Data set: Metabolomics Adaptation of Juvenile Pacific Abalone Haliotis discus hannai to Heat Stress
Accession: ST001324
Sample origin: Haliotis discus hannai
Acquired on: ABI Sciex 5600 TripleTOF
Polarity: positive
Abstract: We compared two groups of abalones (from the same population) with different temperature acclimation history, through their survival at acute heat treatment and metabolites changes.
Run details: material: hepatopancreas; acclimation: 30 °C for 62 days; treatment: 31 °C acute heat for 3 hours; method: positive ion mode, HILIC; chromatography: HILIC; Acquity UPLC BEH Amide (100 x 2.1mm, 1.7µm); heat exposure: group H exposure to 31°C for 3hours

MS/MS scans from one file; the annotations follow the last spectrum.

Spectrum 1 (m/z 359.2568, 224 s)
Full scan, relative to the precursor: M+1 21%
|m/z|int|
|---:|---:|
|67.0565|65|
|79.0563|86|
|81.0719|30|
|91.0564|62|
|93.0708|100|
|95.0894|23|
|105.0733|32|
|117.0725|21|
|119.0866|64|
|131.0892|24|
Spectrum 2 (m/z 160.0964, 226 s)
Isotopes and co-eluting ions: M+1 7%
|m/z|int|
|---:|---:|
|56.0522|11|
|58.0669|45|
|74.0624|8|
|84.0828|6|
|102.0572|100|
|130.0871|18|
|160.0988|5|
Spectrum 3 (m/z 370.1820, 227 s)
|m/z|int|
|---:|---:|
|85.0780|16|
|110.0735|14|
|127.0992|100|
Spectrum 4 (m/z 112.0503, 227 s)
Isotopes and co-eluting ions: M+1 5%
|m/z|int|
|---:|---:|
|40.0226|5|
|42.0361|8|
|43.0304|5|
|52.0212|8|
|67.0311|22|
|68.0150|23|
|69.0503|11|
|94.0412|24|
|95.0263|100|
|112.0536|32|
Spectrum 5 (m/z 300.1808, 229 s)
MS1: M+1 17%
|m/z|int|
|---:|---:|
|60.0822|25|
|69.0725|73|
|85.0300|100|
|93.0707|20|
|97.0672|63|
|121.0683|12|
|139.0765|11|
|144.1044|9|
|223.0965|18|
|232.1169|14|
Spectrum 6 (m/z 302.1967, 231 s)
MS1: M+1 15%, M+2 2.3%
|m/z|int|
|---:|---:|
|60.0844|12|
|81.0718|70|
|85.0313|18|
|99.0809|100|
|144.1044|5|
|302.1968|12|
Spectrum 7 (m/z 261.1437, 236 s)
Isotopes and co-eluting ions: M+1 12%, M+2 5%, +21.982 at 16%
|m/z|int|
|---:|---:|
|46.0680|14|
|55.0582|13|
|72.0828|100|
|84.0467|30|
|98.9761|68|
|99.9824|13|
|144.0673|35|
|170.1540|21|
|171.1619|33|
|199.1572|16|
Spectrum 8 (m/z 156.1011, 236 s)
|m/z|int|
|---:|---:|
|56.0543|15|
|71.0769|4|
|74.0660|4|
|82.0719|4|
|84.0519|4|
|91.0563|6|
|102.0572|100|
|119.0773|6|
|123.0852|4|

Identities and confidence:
1 (359.2568): The ion is C23H35O3+.
Assigned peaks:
  79.0563 = C6H7+
  81.0719 = C6H9+
  91.0564 = C7H7+
  93.0708 = C7H9+
  119.0866 = C9H11+
2 (160.0964): The ion is C7H14NO3+. Likely class: Carboxylic acids and derivatives.
Assigned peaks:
  58.0669 = C3H8N+
  84.0828 = C5H10N+
  102.0572 = C4H8NO2+
  130.0871 = C6H12NO2+
  160.0988 = precursor
3 (370.1820): The ion is C16H29NNaO7+. Another ion of the same compound would help confirm this.
4 (112.0503): Level 2: Cytosine | C4H5N3O | [M+H]+ | c1cc(N)[nH]c(=O)n1. Compound class: Organoheterocyclic compounds / Diazines.
Assigned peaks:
  67.0311 = C3H3N2+
  68.0150 = C3H2NO+
  94.0412 = C4H4N3+
  95.0263 = C4H3N2O+
5 (300.1808): Fragments are those of a acylcarnitine. Mass fits CAR 8:2;O, C15H25NO5, as [M+H]+. The places of the oxygens and of any double bond are not determined.
Assigned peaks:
  60.0822 = C3H10N+
  85.0300 = C4H5O2+
  93.0707 = C7H9+
  139.0765 = C8H11O2+
  144.1044 = C7H14NO2+
  223.0965 = C12H15O4+
6 (302.1967): The ion is C15H28NO5+.
Assigned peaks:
  81.0718 = C6H9+
  99.0809 = C6H11O+
  144.1044 = C7H14NO2+
  302.1968 = precursor
7 (261.1437): Ion C11H21N2O5+, likely [M+H]+ of C11H20N2O5; structure open. Likely class: Carboxylic acids and derivatives.
Assigned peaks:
  72.0828 = C4H10N+
  144.0673 = C6H10NO3+
  170.1540 = C10H20NO+
8 (156.1011): The ion is C8H14NO2+.
Assigned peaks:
  91.0563 = C7H7+
  102.0572 = C4H8NO2+
